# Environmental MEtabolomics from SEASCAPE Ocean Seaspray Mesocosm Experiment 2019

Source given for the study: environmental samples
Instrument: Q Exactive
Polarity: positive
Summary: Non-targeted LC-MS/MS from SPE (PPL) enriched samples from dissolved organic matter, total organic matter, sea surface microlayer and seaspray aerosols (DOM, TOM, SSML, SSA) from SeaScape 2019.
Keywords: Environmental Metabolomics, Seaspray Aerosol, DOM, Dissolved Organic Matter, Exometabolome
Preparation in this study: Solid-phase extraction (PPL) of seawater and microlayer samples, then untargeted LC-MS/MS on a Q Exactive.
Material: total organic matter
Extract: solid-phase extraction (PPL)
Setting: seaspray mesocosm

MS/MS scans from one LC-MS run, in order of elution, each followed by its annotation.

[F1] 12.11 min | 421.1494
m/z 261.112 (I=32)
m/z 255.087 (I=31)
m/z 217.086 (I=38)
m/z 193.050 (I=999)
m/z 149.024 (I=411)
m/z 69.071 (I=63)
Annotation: Best ion formula, uncertain: C21H25O9+.
Peaks: m/z 69.071 C5H9+ | m/z 149.024 C8H5O3+ | m/z 193.050 C10H9O4+

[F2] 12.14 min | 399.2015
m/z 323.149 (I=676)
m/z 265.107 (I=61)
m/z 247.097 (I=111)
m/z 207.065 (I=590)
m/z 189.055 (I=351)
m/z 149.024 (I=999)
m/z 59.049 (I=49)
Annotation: C20H31O8+; most likely C20H30O8 as [M+H]+. No structure assigned. Class: Benzene and substituted derivatives.
Chance of each structure for C20H30O8 [M+H]+: bis[2-(2-hydroxypropoxy)propyl] benzene-1,4-dicarboxylate, CC(O)COC(C)COC(=O)c1ccc(C(=O)OCC(C)OCC(C)O)cc1 21% | CC(O)COCC(C)OC(=O)c1ccc(C(=O)OC(C)COCC(C)O)cc1 8% | bis[3-(3-hydroxypropoxy)propyl] benzene-1,4-dicarboxylate, O=C(OCCCOCCCO)c1ccc(C(=O)OCCCOCCCO)cc1 6% | bis[3-(3-hydroxypropoxy)propyl] benzene-1,3-dicarboxylate, O=C(OCCCOCCCO)c1cccc(C(=O)OCCCOCCCO)c1 5% | something else 60%
Peaks: m/z 59.049 C3H7O+ | m/z 149.024 C8H5O3+ | m/z 189.055 C11H9O3+ | m/z 207.065 C11H11O4+ | m/z 265.107 C14H17O5+ | m/z 323.149 C17H23O6+ (loss of C3H8O2)

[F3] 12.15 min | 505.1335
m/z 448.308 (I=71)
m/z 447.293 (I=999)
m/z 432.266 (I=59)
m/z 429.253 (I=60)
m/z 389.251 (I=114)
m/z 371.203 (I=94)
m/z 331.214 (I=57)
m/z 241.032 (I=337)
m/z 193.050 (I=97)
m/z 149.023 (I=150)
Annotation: Unassigned.

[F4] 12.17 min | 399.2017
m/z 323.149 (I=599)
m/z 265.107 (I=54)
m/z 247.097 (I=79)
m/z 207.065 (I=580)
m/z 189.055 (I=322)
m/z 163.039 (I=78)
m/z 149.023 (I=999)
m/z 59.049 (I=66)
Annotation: C20H31O8+; most likely C20H30O8 as [M+H]+. No structure assigned. Class: Benzene and substituted derivatives.
Chance of each structure for C20H30O8 [M+H]+: bis[2-(2-hydroxypropoxy)propyl] benzene-1,4-dicarboxylate, CC(O)COC(C)COC(=O)c1ccc(C(=O)OCC(C)OCC(C)O)cc1 21% | CC(O)COCC(C)OC(=O)c1ccc(C(=O)OC(C)COCC(C)O)cc1 8% | bis[3-(3-hydroxypropoxy)propyl] benzene-1,4-dicarboxylate, O=C(OCCCOCCCO)c1ccc(C(=O)OCCCOCCCO)cc1 6% | bis[3-(3-hydroxypropoxy)propyl] benzene-1,3-dicarboxylate, O=C(OCCCOCCCO)c1cccc(C(=O)OCCCOCCCO)c1 5% | something else 60%
Peaks: m/z 59.049 C3H7O+ | m/z 149.023 C8H5O3+ | m/z 163.039 C9H7O3+ | m/z 189.055 C11H9O3+ | m/z 207.065 C11H11O4+ | m/z 265.107 C14H17O5+ | m/z 323.149 C17H23O6+ (loss of C3H8O2)

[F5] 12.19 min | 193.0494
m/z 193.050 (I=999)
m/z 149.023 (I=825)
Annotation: The ion is C10H9O4+.
Chance of each structure: 4-[(2-hydroxyethoxy)carbonyl]benzoic acid, O=C(O)c1ccc(C(=O)OCCO)cc1 as [M+H-H2O]+ 14% | 3,4-dihydro-2,5-benzodioxocine-1,6-dione, O=C1OCCOC(=O)c2ccccc21 as [M+H]+ 9% | 3,6-dioxabicyclo[6.3.1]dodeca-1(12),8,10-triene-2,7-dione, O=C1OCCOC(=O)c2cccc1c2 as [M+H]+ 7% | 3,6-dioxabicyclo[6.2.2]dodeca-1(10),8,11-triene-2,7-dione, O=C1OCCOC(=O)c2ccc1cc2 as [M+H]+ 5% | something else 65%
Peaks: m/z 149.023 C8H5O3+ (loss of C2H4O) | m/z 193.050 C10H9O4+ (precursor)

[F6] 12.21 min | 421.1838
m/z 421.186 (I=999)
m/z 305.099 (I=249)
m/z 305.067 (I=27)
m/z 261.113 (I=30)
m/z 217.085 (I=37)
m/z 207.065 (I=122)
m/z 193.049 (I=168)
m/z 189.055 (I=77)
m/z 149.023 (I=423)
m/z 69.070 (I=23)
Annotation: Unassigned.

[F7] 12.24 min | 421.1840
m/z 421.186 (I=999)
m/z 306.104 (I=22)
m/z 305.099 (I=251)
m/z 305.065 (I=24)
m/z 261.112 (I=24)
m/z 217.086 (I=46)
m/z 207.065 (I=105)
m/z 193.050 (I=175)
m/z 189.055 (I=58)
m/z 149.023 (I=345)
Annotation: Unassigned.

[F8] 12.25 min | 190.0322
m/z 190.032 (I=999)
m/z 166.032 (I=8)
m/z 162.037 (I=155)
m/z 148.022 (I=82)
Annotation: The ion is C10H8NOS+.
Chance of each structure for C10H9NO2S [M+H-H2O]+: 3-(1,3-benzothiazol-2-yl)propanoic acid, O=C(O)CCc1nc2ccccc2s1 37% | something else 63%
Peaks: m/z 148.022 C8H6NS+ (loss of C2H2O) | m/z 162.037 C9H8NS+ (loss of CO) | m/z 190.032 C10H8NOS+ (precursor)

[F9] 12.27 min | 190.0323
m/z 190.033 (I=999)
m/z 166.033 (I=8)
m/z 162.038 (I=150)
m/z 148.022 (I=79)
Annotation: The ion is C10H8NOS+.
Chance of each structure for C10H9NO2S [M+H-H2O]+: 3-(1,3-benzothiazol-2-yl)propanoic acid, O=C(O)CCc1nc2ccccc2s1 37% | something else 63%
Peaks: m/z 148.022 C8H6NS+ (loss of C2H2O) | m/z 162.038 C9H8NS+ (loss of CO) | m/z 190.033 C10H8NOS+ (precursor)

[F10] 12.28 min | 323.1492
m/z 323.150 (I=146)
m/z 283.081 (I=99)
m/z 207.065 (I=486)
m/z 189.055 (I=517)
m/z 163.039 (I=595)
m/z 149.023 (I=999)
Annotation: The ion is C17H23O6+. Class: Benzene and substituted derivatives.
Peaks: m/z 149.023 C8H5O3+ | m/z 163.039 C9H7O3+ | m/z 189.055 C11H9O3+ | m/z 207.065 C11H11O4+ | m/z 323.150 C17H23O6+ (precursor)

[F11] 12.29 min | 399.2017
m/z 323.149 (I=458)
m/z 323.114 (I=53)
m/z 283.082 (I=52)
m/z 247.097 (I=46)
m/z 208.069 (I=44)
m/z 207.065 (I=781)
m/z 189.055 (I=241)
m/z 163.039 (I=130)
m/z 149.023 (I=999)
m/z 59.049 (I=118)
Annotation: C20H31O8+; most likely C20H30O8 as [M+H]+. No structure assigned. Class: Benzene and substituted derivatives.
Chance of each structure for C20H30O8 [M+H]+: bis[2-(2-hydroxypropoxy)propyl] benzene-1,4-dicarboxylate, CC(O)COC(C)COC(=O)c1ccc(C(=O)OCC(C)OCC(C)O)cc1 21% | CC(O)COCC(C)OC(=O)c1ccc(C(=O)OC(C)COCC(C)O)cc1 8% | bis[3-(3-hydroxypropoxy)propyl] benzene-1,4-dicarboxylate, O=C(OCCCOCCCO)c1ccc(C(=O)OCCCOCCCO)cc1 6% | bis[3-(3-hydroxypropoxy)propyl] benzene-1,3-dicarboxylate, O=C(OCCCOCCCO)c1cccc(C(=O)OCCCOCCCO)c1 5% | something else 60%
Peaks: m/z 59.049 C3H7O+ | m/z 149.023 C8H5O3+ | m/z 163.039 C9H7O3+ | m/z 189.055 C11H9O3+ | m/z 207.065 C11H11O4+ | m/z 283.082 C13H15O7+ | m/z 323.149 C17H23O6+ (loss of C3H8O2)

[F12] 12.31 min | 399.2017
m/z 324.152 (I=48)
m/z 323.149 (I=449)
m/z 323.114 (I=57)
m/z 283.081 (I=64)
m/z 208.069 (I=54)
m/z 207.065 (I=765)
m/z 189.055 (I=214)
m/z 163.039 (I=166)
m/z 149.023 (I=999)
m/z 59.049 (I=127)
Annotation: C20H31O8+; most likely C20H30O8 as [M+H]+. No structure assigned. Class: Benzene and substituted derivatives.
Chance of each structure for C20H30O8 [M+H]+: bis[2-(2-hydroxypropoxy)propyl] benzene-1,4-dicarboxylate, CC(O)COC(C)COC(=O)c1ccc(C(=O)OCC(C)OCC(C)O)cc1 21% | CC(O)COCC(C)OC(=O)c1ccc(C(=O)OC(C)COCC(C)O)cc1 8% | bis[3-(3-hydroxypropoxy)propyl] benzene-1,4-dicarboxylate, O=C(OCCCOCCCO)c1ccc(C(=O)OCCCOCCCO)cc1 6% | bis[3-(3-hydroxypropoxy)propyl] benzene-1,3-dicarboxylate, O=C(OCCCOCCCO)c1cccc(C(=O)OCCCOCCCO)c1 5% | something else 60%
Peaks: m/z 59.049 C3H7O+ | m/z 149.023 C8H5O3+ | m/z 163.039 C9H7O3+ | m/z 189.055 C11H9O3+ | m/z 207.065 C11H11O4+ | m/z 283.081 C13H15O7+ | m/z 323.149 C17H23O6+ (loss of C3H8O2)

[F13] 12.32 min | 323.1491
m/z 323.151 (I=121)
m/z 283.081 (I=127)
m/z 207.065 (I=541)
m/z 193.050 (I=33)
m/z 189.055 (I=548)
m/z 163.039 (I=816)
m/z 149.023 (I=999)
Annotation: The ion is C17H23O6+.
Peaks: m/z 149.023 C8H5O3+ | m/z 163.039 C9H7O3+ | m/z 189.055 C11H9O3+ | m/z 207.065 C11H11O4+ | m/z 323.151 C17H23O6+ (precursor)

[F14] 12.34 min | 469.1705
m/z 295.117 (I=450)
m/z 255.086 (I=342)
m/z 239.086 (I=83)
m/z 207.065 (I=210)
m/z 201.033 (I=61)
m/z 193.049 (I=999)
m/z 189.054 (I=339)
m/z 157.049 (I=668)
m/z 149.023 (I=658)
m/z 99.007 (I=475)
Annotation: The ion is C22H29O11+.
Peaks: m/z 99.007 C4H3O3+ | m/z 149.023 C8H5O3+ | m/z 157.049 C7H9O4+ | m/z 189.054 C11H9O3+ | m/z 193.049 C10H9O4+ | m/z 207.065 C11H11O4+ | m/z 239.086 C19H11+ | m/z 255.086 C12H15O6+ | m/z 295.117 C15H19O6+

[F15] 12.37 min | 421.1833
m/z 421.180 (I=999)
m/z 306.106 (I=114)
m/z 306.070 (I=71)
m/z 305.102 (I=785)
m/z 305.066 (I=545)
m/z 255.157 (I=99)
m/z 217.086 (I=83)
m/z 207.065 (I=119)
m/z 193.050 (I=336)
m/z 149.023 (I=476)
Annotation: Unknown.

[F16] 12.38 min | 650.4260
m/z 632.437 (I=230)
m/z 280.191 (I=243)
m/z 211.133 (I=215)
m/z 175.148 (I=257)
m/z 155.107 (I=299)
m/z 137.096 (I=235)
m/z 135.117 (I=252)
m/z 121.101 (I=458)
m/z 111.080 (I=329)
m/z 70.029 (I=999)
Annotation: The ion is C36H60NO9+.
Peaks: m/z 70.029 C3H4NO+ | m/z 111.080 C7H11O+ | m/z 121.101 C9H13+ | m/z 135.117 C10H15+ | m/z 137.096 C9H13O+ | m/z 155.107 C9H15O2+ | m/z 175.148 C13H19+ | m/z 211.133 C12H19O3+ | m/z 280.191 C16H26NO3+

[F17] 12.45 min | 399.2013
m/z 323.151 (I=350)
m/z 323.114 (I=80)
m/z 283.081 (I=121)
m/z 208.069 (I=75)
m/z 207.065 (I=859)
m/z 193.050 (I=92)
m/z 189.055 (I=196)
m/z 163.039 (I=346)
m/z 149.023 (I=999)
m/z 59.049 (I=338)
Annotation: C20H31O8+; most likely C20H30O8 as [M+H]+. No structure assigned. Class: Benzene and substituted derivatives.
Chance of each structure for C20H30O8 [M+H]+: bis[2-(2-hydroxypropoxy)propyl] benzene-1,4-dicarboxylate, CC(O)COC(C)COC(=O)c1ccc(C(=O)OCC(C)OCC(C)O)cc1 21% | CC(O)COCC(C)OC(=O)c1ccc(C(=O)OC(C)COCC(C)O)cc1 8% | bis[3-(3-hydroxypropoxy)propyl] benzene-1,4-dicarboxylate, O=C(OCCCOCCCO)c1ccc(C(=O)OCCCOCCCO)cc1 6% | bis[3-(3-hydroxypropoxy)propyl] benzene-1,3-dicarboxylate, O=C(OCCCOCCCO)c1cccc(C(=O)OCCCOCCCO)c1 5% | something else 60%
Peaks: m/z 59.049 C3H7O+ | m/z 149.023 C8H5O3+ | m/z 163.039 C9H7O3+ | m/z 189.055 C11H9O3+ | m/z 193.050 C10H9O4+ | m/z 207.065 C11H11O4+ | m/z 283.081 C13H15O7+

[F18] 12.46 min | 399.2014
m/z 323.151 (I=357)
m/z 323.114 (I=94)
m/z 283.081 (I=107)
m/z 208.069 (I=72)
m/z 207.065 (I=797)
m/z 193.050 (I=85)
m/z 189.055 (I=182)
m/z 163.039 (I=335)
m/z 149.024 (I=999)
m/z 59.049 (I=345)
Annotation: C20H31O8+; most likely C20H30O8 as [M+H]+. No structure assigned. Class: Benzene and substituted derivatives.
Chance of each structure for C20H30O8 [M+H]+: bis[2-(2-hydroxypropoxy)propyl] benzene-1,4-dicarboxylate, CC(O)COC(C)COC(=O)c1ccc(C(=O)OCC(C)OCC(C)O)cc1 21% | CC(O)COCC(C)OC(=O)c1ccc(C(=O)OC(C)COCC(C)O)cc1 8% | bis[3-(3-hydroxypropoxy)propyl] benzene-1,4-dicarboxylate, O=C(OCCCOCCCO)c1ccc(C(=O)OCCCOCCCO)cc1 6% | bis[3-(3-hydroxypropoxy)propyl] benzene-1,3-dicarboxylate, O=C(OCCCOCCCO)c1cccc(C(=O)OCCCOCCCO)c1 5% | something else 60%
Peaks: m/z 59.049 C3H7O+ | m/z 149.024 C8H5O3+ | m/z 163.039 C9H7O3+ | m/z 189.055 C11H9O3+ | m/z 193.050 C10H9O4+ | m/z 207.065 C11H11O4+ | m/z 283.081 C13H15O7+

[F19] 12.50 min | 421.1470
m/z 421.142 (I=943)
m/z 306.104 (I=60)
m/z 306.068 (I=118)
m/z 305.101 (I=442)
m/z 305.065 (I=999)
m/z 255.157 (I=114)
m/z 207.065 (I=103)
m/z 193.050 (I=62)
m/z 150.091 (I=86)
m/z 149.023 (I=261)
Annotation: Not annotated.

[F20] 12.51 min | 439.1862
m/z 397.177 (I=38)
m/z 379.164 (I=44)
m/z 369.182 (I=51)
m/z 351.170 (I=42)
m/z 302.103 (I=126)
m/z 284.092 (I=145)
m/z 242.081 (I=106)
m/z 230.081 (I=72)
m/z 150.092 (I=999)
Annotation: The ion is C24H27N2O6+.
Peaks: m/z 150.092 C9H12NO+ | m/z 230.081 C13H12NO3+ | m/z 242.081 C14H12NO3+ | m/z 284.092 C16H14NO4+ | m/z 302.103 C16H16NO5+ | m/z 351.170 C21H23N2O3+ (loss of C3H4O3) | m/z 369.182 C21H25N2O4+ (loss of C3H2O2) | m/z 379.164 C22H23N2O4+ (loss of C2H4O2)
